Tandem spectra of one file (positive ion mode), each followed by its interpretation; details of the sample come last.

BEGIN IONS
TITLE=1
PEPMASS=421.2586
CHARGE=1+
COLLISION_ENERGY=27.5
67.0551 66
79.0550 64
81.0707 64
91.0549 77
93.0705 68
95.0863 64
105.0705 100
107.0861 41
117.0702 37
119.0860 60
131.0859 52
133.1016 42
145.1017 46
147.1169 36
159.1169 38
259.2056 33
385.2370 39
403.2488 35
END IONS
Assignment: Level 3: related to the [M+H]+ ion of Bufalin, CC12CCC(O)CC1CCC1C2CCC2(C)C(c3ccc(=O)oc3)CCC12O, with +H2O2 (+34.0055 Da). Formula C24H36O6, [M+H]+. Reads as two hydroxyls across a double bond. The formula is firmer than the structure.
Peaks: m/z 67.0551 C5H7+; m/z 79.0550 C6H7+; m/z 81.0707 C6H9+; m/z 91.0549 C7H7+; m/z 93.0705 C7H9+; m/z 95.0863 C7H11+; m/z 105.0705 C8H9+; m/z 107.0861 C8H11+; m/z 117.0702 C9H9+; m/z 119.0860 C9H11+; m/z 131.0859 C10H11+; m/z 133.1016 C10H13+; m/z 145.1017 C11H13+; m/z 147.1169 C11H15+; m/z 159.1169 C12H15+; m/z 403.2488 C24H35O5+ (H2O lost)

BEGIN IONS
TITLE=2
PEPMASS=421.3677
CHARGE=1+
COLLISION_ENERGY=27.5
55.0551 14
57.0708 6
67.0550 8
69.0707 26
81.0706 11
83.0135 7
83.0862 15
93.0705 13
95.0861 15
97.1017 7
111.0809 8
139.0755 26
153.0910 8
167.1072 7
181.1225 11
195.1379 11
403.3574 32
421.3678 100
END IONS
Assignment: Ion formula C27H49O3+; adduct and structure open.
Peaks: m/z 55.0551 C4H7+; m/z 57.0708 C4H9+; m/z 67.0550 C5H7+; m/z 69.0707 C5H9+; m/z 81.0706 C6H9+; m/z 83.0135 C4H3O2+; m/z 83.0862 C6H11+; m/z 93.0705 C7H9+; m/z 95.0861 C7H11+; m/z 97.1017 C7H13+; m/z 111.0809 C7H11O+; m/z 139.0755 C8H11O2+; m/z 153.0910 C9H13O2+; m/z 167.1072 C10H15O2+; m/z 181.1225 C11H17O2+; m/z 195.1379 C12H19O2+; m/z 403.3574 C27H47O2+ (H2O lost); m/z 421.3678 precursor

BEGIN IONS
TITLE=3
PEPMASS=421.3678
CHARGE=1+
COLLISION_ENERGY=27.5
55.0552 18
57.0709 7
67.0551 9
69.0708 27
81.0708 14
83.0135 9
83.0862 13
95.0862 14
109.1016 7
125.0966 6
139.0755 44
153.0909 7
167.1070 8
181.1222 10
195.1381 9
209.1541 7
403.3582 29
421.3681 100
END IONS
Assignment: Ion formula C27H49O3+; adduct and structure open.
Peaks: m/z 55.0552 C4H7+; m/z 57.0709 C4H9+; m/z 67.0551 C5H7+; m/z 69.0708 C5H9+; m/z 81.0708 C6H9+; m/z 83.0135 C4H3O2+; m/z 83.0862 C6H11+; m/z 95.0862 C7H11+; m/z 109.1016 C8H13+; m/z 125.0966 C8H13O+; m/z 139.0755 C8H11O2+; m/z 153.0909 C9H13O2+; m/z 167.1070 C10H15O2+; m/z 181.1222 C11H17O2+; m/z 195.1381 C12H19O2+; m/z 209.1541 C13H21O2+; m/z 403.3582 C27H47O2+ (H2O lost); m/z 421.3681 precursor

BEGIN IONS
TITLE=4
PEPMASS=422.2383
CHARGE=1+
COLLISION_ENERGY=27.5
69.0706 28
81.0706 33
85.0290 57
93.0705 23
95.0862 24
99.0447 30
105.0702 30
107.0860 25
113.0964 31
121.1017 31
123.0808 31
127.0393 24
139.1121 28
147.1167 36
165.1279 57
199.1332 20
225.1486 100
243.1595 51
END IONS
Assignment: Ion C19H36NO9+, likely [M+NH4]+ of C19H32O9; structure open.
Peaks: m/z 69.0706 C5H9+; m/z 81.0706 C6H9+; m/z 85.0290 C4H5O2+; m/z 93.0705 C7H9+; m/z 95.0862 C7H11+; m/z 99.0447 C5H7O2+; m/z 105.0702 C8H9+; m/z 107.0860 C8H11+; m/z 113.0964 C7H13O+; m/z 121.1017 C9H13+; m/z 123.0808 C8H11O+; m/z 127.0393 C6H7O3+; m/z 139.1121 C9H15O+; m/z 147.1167 C11H15+; m/z 165.1279 C11H17O+; m/z 199.1332 C11H19O3+; m/z 225.1486 C13H21O3+; m/z 243.1595 C13H23O4+

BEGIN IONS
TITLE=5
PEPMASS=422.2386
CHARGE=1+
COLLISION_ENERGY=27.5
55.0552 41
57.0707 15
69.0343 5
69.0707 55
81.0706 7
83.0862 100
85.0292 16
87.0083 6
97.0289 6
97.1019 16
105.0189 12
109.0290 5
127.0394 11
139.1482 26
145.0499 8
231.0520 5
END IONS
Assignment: Ion C19H36NO9+, likely [M+NH4]+ of C19H32O9; structure open.
Peaks: m/z 55.0552 C4H7+; m/z 57.0707 C4H9+; m/z 69.0343 C4H5O+; m/z 69.0707 C5H9+; m/z 81.0706 C6H9+; m/z 83.0862 C6H11+; m/z 85.0292 C4H5O2+; m/z 87.0083 C3H3O3+; m/z 97.0289 C5H5O2+; m/z 97.1019 C7H13+; m/z 105.0189 C3H5O4+; m/z 109.0290 C6H5O2+; m/z 127.0394 C6H7O3+; m/z 139.1482 C10H19+; m/z 145.0499 C6H9O4+

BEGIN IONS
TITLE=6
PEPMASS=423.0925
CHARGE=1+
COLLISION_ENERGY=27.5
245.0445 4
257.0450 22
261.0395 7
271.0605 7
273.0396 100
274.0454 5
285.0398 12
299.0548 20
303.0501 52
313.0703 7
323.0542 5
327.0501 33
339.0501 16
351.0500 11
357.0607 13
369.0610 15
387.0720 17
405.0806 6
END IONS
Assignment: Neutral formula C19H18O11 ([M+H]+); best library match Mangiferin, SMILES Oc1cc2oc3cc(O)c(C4OC(CO)C(O)C(O)C4O)c(O)c3c(=O)c2cc1O. Ambiguous: 2-C-beta-Glucofuranosylmangiferin (O=c1c2cc(O)c(O)cc2oc2cc(O)c(C3OC(C(O)CO)C(O)C3O)c(O)c12) fits too. Class: Organoheterocyclic compounds / Benzopyrans.
Peaks: m/z 245.0445 C13H9O5+; m/z 257.0450 C14H9O5+; m/z 261.0395 C13H9O6+; m/z 271.0605 C15H11O5+; m/z 273.0396 C14H9O6+; m/z 285.0398 C15H9O6+; m/z 303.0501 C15H11O7+; m/z 327.0501 C17H11O7+ (C2H8O4 lost); m/z 339.0501 C18H11O7+ (CH8O4 lost); m/z 351.0500 C19H11O7+ (H8O4 lost); m/z 357.0607 C18H13O8+ (CH6O3 lost); m/z 369.0610 C19H13O8+ (3 H2O lost); m/z 387.0720 C19H15O9+ (2 H2O lost)

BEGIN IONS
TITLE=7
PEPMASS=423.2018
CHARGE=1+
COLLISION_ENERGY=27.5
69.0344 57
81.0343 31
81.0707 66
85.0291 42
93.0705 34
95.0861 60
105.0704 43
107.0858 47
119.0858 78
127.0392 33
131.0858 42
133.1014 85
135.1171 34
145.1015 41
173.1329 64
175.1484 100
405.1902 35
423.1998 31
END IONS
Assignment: Ion formula C22H31O8+; adduct and structure open.
Peaks: m/z 69.0344 C4H5O+; m/z 81.0343 C5H5O+; m/z 81.0707 C6H9+; m/z 85.0291 C4H5O2+; m/z 93.0705 C7H9+; m/z 95.0861 C7H11+; m/z 105.0704 C8H9+; m/z 107.0858 C8H11+; m/z 119.0858 C9H11+; m/z 127.0392 C6H7O3+; m/z 131.0858 C10H11+; m/z 133.1014 C10H13+; m/z 135.1171 C10H15+; m/z 145.1015 C11H13+; m/z 173.1329 C13H17+; m/z 175.1484 C13H19+; m/z 423.1998 precursor

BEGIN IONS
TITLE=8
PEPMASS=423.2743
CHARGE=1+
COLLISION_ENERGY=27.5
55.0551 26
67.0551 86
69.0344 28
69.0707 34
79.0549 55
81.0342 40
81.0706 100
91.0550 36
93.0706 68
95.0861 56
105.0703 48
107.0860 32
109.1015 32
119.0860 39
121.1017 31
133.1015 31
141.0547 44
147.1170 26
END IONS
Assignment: Ion formula C24H39O6+; adduct and structure open.
Peaks: m/z 55.0551 C4H7+; m/z 67.0551 C5H7+; m/z 69.0344 C4H5O+; m/z 69.0707 C5H9+; m/z 79.0549 C6H7+; m/z 81.0342 C5H5O+; m/z 81.0706 C6H9+; m/z 91.0550 C7H7+; m/z 93.0706 C7H9+; m/z 95.0861 C7H11+; m/z 105.0703 C8H9+; m/z 107.0860 C8H11+; m/z 109.1015 C8H13+; m/z 119.0860 C9H11+; m/z 121.1017 C9H13+; m/z 133.1015 C10H13+; m/z 141.0547 C7H9O3+; m/z 147.1170 C11H15+

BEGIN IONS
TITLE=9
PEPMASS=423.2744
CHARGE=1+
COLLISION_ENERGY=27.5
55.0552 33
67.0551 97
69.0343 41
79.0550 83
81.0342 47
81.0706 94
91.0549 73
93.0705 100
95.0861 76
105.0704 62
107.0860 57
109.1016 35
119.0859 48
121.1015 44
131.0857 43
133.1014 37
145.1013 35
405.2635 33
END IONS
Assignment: Ion formula C24H39O6+; adduct and structure open.
Peaks: m/z 55.0552 C4H7+; m/z 67.0551 C5H7+; m/z 69.0343 C4H5O+; m/z 79.0550 C6H7+; m/z 81.0342 C5H5O+; m/z 81.0706 C6H9+; m/z 91.0549 C7H7+; m/z 93.0705 C7H9+; m/z 95.0861 C7H11+; m/z 105.0704 C8H9+; m/z 107.0860 C8H11+; m/z 109.1016 C8H13+; m/z 119.0859 C9H11+; m/z 121.1015 C9H13+; m/z 131.0857 C10H11+; m/z 133.1014 C10H13+; m/z 145.1013 C11H13+

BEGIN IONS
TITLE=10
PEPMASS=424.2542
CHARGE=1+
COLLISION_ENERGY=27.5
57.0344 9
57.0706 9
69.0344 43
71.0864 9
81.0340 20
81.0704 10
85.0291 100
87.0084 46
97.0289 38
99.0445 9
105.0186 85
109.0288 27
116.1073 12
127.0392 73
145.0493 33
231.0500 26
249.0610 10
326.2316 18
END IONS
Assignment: Ion C19H38NO9+, likely [M+NH4]+ of C19H34O9; structure open. Class: Fatty Acyls.
Peaks: m/z 57.0344 C3H5O+; m/z 57.0706 C4H9+; m/z 69.0344 C4H5O+; m/z 71.0864 C5H11+; m/z 81.0340 C5H5O+; m/z 81.0704 C6H9+; m/z 85.0291 C4H5O2+; m/z 87.0084 C3H3O3+; m/z 97.0289 C5H5O2+; m/z 99.0445 C5H7O2+; m/z 105.0186 C3H5O4+; m/z 109.0288 C6H5O2+; m/z 127.0392 C6H7O3+; m/z 145.0493 C6H9O4+; m/z 231.0500 C9H11O7+

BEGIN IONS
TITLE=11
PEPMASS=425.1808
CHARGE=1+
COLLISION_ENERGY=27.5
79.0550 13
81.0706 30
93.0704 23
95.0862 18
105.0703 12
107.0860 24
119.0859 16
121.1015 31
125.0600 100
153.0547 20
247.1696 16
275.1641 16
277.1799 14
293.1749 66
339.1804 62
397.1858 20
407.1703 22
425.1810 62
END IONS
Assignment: Ion formula C21H29O9+; adduct and structure open.
Peaks: m/z 79.0550 C6H7+; m/z 81.0706 C6H9+; m/z 93.0704 C7H9+; m/z 95.0862 C7H11+; m/z 105.0703 C8H9+; m/z 107.0860 C8H11+; m/z 119.0859 C9H11+; m/z 121.1015 C9H13+; m/z 125.0600 C7H9O2+; m/z 153.0547 C8H9O3+; m/z 247.1696 C16H23O2+; m/z 275.1641 C17H23O3+; m/z 277.1799 C17H25O3+; m/z 293.1749 C17H25O4+; m/z 339.1804 C18H27O6+ (C3H2O3 lost); m/z 397.1858 C20H29O8+ (CO lost); m/z 407.1703 C21H27O8+ (H2O lost); m/z 425.1810 precursor

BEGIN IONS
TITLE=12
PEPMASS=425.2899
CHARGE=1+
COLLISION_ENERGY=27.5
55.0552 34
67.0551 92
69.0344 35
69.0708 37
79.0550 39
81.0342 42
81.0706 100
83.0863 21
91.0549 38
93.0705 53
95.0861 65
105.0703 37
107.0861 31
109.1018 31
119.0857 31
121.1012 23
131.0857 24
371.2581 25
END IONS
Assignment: Ion formula C24H41O6+; adduct and structure open.
Peaks: m/z 55.0552 C4H7+; m/z 67.0551 C5H7+; m/z 69.0344 C4H5O+; m/z 69.0708 C5H9+; m/z 79.0550 C6H7+; m/z 81.0342 C5H5O+; m/z 81.0706 C6H9+; m/z 83.0863 C6H11+; m/z 91.0549 C7H7+; m/z 93.0705 C7H9+; m/z 95.0861 C7H11+; m/z 105.0703 C8H9+; m/z 107.0861 C8H11+; m/z 109.1018 C8H13+; m/z 119.0857 C9H11+; m/z 121.1012 C9H13+; m/z 131.0857 C10H11+; m/z 371.2581 C24H35O3+ (3 H2O lost)

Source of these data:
Species named by the depositors: Nephrolepis auriculata
Instrument: Q Exactive
Title: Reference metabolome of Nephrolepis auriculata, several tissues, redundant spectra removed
